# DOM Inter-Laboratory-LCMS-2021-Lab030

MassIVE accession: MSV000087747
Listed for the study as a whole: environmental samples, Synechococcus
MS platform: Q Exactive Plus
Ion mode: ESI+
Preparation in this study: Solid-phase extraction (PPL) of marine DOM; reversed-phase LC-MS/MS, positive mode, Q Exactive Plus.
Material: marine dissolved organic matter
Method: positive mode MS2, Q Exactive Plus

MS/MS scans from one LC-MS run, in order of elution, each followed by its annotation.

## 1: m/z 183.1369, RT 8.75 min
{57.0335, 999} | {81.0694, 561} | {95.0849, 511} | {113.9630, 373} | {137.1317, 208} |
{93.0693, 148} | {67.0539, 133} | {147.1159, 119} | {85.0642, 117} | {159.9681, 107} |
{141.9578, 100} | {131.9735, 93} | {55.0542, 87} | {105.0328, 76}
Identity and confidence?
Composition C11H19O2+; not identified further. Possibly formed in the source.
Assigned peaks: 55.0542 = C4H7+; 57.0335 = C3H5O+; 67.0539 = C5H7+; 81.0694 = C6H9+; 85.0642 = C5H9O+ (C6H10O lost); 93.0693 = C7H9+ (C4H10O2 lost); 95.0849 = C7H11+ (C4H8O2 lost); 137.1317 = C10H17+ (CH2O2 lost); 147.1159 = C11H15+ (2 H2O lost)

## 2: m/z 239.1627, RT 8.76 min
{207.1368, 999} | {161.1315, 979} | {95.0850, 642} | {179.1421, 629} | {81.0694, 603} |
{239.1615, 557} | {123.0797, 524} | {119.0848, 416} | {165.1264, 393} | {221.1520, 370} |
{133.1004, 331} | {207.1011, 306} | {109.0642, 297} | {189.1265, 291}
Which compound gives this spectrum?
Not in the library, but it fragments like Methyl jasmonate (CCC=CCC1C(=O)CCC1CC(=O)OC) offset by +14.0157 = +CH2. (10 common, 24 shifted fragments) Ion C14H23O3+, neutral C14H22O3. Suggests one more CH2 (methylated form or homolog). The link is tentative.
Assigned peaks: 81.0694 = C6H9+; 95.0850 = C7H11+; 109.0642 = C7H9O+; 119.0848 = C9H11+; 123.0797 = C8H11O+; 133.1004 = C10H13+; 161.1315 = C12H17+ (C2H6O3 lost); 165.1264 = C11H17O+ (C3H6O2 lost); 179.1421 = C12H19O+ (C2H4O2 lost); 189.1265 = C13H17O+ (CH6O2 lost); 207.1368 = C13H19O2+ (CH4O lost); 221.1520 = C14H21O2+ (H2O lost); 239.1615 = C14H23O3+ (precursor)

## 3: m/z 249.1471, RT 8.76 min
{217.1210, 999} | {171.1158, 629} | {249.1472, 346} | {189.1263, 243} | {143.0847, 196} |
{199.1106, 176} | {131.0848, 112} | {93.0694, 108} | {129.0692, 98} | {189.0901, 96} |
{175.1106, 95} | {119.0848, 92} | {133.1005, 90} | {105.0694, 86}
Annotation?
Composition C15H21O3+; not identified further.
Assigned peaks: 93.0694 = C7H9+; 105.0694 = C8H9+; 119.0848 = C9H11+; 129.0692 = C10H9+; 131.0848 = C10H11+; 133.1005 = C10H13+; 143.0847 = C11H11+; 171.1158 = C13H15+ (C2H6O3 lost); 175.1106 = C12H15O+ (C3H6O2 lost); 189.0901 = C12H13O2+ (C3H8O lost); 189.1263 = C13H17O+ (C2H4O2 lost); 199.1106 = C14H15O+ (CH6O2 lost); 217.1210 = C14H17O2+ (CH4O lost); 249.1472 = C15H21O3+ (precursor)

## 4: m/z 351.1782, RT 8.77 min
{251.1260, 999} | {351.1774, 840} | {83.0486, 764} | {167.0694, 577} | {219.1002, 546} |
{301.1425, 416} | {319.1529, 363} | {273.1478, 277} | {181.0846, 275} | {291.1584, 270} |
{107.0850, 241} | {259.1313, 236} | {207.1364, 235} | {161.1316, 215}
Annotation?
Composition C19H27O6+; not identified further.
Assigned peaks: 83.0486 = C5H7O+; 107.0850 = C8H11+; 161.1316 = C12H17+; 167.0694 = C9H11O3+; 181.0846 = C10H13O3+; 207.1364 = C13H19O2+; 219.1002 = C13H15O3+; 251.1260 = C14H19O4+; 259.1313 = C16H19O3+ (C3H8O3 lost); 273.1478 = C17H21O3+ (C2H6O3 lost); 301.1425 = C18H21O4+ (CH6O2 lost); 319.1529 = C18H23O5+ (CH4O lost); 351.1774 = C19H27O6+ (precursor)

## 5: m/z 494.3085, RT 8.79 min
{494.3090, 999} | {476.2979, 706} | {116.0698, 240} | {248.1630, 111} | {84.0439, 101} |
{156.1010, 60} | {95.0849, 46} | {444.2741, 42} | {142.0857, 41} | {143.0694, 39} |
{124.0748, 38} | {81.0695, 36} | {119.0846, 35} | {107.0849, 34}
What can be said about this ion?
Composition C27H44NO7+; not identified further.
Assigned peaks: 81.0695 = C6H9+; 84.0439 = C4H6NO+; 95.0849 = C7H11+; 107.0849 = C8H11+; 116.0698 = C5H10NO2+; 119.0846 = C9H11+; 124.0748 = C7H10NO+; 142.0857 = C7H12NO2+; 143.0694 = C7H11O3+; 156.1010 = C8H14NO2+; 248.1630 = C15H22NO2+; 476.2979 = C27H42NO6+ (H2O lost); 494.3090 = C27H44NO7+ (precursor)

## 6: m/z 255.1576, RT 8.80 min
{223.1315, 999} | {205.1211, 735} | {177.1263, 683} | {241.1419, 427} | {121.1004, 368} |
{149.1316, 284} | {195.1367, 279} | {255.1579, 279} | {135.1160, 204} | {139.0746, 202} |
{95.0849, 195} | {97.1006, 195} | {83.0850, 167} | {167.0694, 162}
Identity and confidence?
Composition C14H23O4+; not identified further.
Assigned peaks: 83.0850 = C6H11+; 95.0849 = C7H11+; 97.1006 = C7H13+; 121.1004 = C9H13+; 135.1160 = C10H15+; 139.0746 = C8H11O2+; 149.1316 = C11H17+; 167.0694 = C9H11O3+ (C5H12O lost); 177.1263 = C12H17O+ (C2H6O3 lost); 195.1367 = C12H19O2+ (C2H4O2 lost); 205.1211 = C13H17O2+ (CH6O2 lost); 223.1315 = C13H19O3+ (CH4O lost); 241.1419 = C13H21O4+ (CH2 lost); 255.1579 = C14H23O4+ (precursor)

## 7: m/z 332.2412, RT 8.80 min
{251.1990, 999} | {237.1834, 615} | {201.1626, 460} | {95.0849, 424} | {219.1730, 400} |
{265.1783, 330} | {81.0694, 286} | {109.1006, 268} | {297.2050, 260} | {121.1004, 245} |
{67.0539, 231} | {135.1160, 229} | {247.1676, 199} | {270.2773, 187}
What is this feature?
C17H34NO5+; most likely C17H30O5 as [M+NH4]+. No structure assigned.
Assigned peaks: 67.0539 = C5H7+; 81.0694 = C6H9+; 95.0849 = C7H11+; 109.1006 = C8H13+; 121.1004 = C9H13+; 135.1160 = C10H15+; 201.1626 = C15H21+; 219.1730 = C15H23O+; 237.1834 = C15H25O2+ (C2H9NO3 lost); 247.1676 = C16H23O2+ (CH11NO3 lost); 251.1990 = C16H27O2+ (CH7NO3 lost); 265.1783 = C16H25O3+ (CH9NO2 lost); 297.2050 = C17H29O4+ (H2O + NH3 lost)

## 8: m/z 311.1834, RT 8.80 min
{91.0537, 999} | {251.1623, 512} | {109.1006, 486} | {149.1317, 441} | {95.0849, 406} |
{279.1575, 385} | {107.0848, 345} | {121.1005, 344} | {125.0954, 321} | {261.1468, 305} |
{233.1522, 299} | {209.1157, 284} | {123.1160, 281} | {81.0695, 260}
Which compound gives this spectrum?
Composition C17H27O5+; not identified further. Another ion of the same compound would help confirm this.
Assigned peaks: 81.0695 = C6H9+; 91.0537 = C7H7+; 95.0849 = C7H11+; 107.0848 = C8H11+; 109.1006 = C8H13+; 121.1005 = C9H13+; 123.1160 = C9H15+; 125.0954 = C8H13O+; 149.1317 = C11H17+; 209.1157 = C12H17O3+; 233.1522 = C15H21O2+ (C2H6O3 lost); 251.1623 = C15H23O3+ (C2H4O2 lost); 261.1468 = C16H21O3+ (CH6O2 lost); 279.1575 = C16H23O4+ (CH4O lost)

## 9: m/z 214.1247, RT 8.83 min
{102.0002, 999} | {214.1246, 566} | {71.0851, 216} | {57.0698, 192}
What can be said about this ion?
Octhilinone, CCCCCCCCn1sccc1=O; C11H19NOS, [M+H]+. No standard was run.
Candidates for C11H19NOS [M+H]+, with the chance of each: Octhilinone, CCCCCCCCn1sccc1=O, p=0.97; something else, p=0.03
Assigned peaks: 57.0698 = C4H9+ (piece *CCCC); 71.0851 = C5H11+ (piece *CCCCC); 102.0002 = C3H4NOS+; 214.1246 = C11H20NOS+ (precursor)

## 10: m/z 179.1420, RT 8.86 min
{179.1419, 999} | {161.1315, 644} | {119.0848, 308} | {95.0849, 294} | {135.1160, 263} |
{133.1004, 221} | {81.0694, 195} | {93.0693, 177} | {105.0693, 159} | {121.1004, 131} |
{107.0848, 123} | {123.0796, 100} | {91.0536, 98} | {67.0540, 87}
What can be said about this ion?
Composition C12H19O+; not identified further.
Assigned peaks: 67.0540 = C5H7+; 81.0694 = C6H9+ (C6H10O lost); 91.0536 = C7H7+ (C5H12O lost); 93.0693 = C7H9+ (C5H10O lost); 95.0849 = C7H11+ (C5H8O lost); 105.0693 = C8H9+ (C4H10O lost); 107.0848 = C8H11+ (C4H8O lost); 119.0848 = C9H11+ (C3H8O lost); 121.1004 = C9H13+ (C3H6O lost); 123.0796 = C8H11O+ (C4H8 lost); 133.1004 = C10H13+ (C2H6O lost); 135.1160 = C10H15+ (C2H4O lost); 161.1315 = C12H17+ (H2O lost); 179.1419 = C12H19O+ (precursor)

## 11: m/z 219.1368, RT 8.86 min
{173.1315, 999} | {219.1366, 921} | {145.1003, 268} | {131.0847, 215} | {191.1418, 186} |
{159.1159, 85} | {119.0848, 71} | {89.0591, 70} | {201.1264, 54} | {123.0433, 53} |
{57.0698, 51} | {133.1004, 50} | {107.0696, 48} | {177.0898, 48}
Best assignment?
Composition C14H19O2+; not identified further.
Assigned peaks: 57.0698 = C4H9+; 119.0848 = C9H11+; 123.0433 = C7H7O2+ (C7H12 lost); 131.0847 = C10H11+ (C4H8O2 lost); 133.1004 = C10H13+ (C4H6O2 lost); 145.1003 = C11H13+ (C3H6O2 lost); 159.1159 = C12H15+ (C2H4O2 lost); 173.1315 = C13H17+ (CH2O2 lost); 177.0898 = C11H13O2+ (C3H6 lost); 191.1418 = C13H19O+ (CO lost); 201.1264 = C14H17O+ (H2O lost); 219.1366 = C14H19O2+ (precursor)

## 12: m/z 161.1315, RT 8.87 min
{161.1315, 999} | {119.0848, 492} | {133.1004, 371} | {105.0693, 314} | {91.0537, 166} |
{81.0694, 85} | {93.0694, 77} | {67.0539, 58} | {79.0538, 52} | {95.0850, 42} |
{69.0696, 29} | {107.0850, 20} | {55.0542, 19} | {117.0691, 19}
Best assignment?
Composition C12H17+; not identified further. May be an in-source fragment of 10.
Assigned peaks: 67.0539 = C5H7+ (C7H10 lost); 69.0696 = C5H9+ (C7H8 lost); 79.0538 = C6H7+ (C6H10 lost); 81.0694 = C6H9+ (C6H8 lost); 91.0537 = C7H7+ (C5H10 lost); 93.0694 = C7H9+ (C5H8 lost); 95.0850 = C7H11+ (C5H6 lost); 105.0693 = C8H9+ (C4H8 lost); 107.0850 = C8H11+ (C4H6 lost); 119.0848 = C9H11+ (C3H6 lost); 133.1004 = C10H13+ (C2H4 lost); 161.1315 = C12H17+ (precursor)
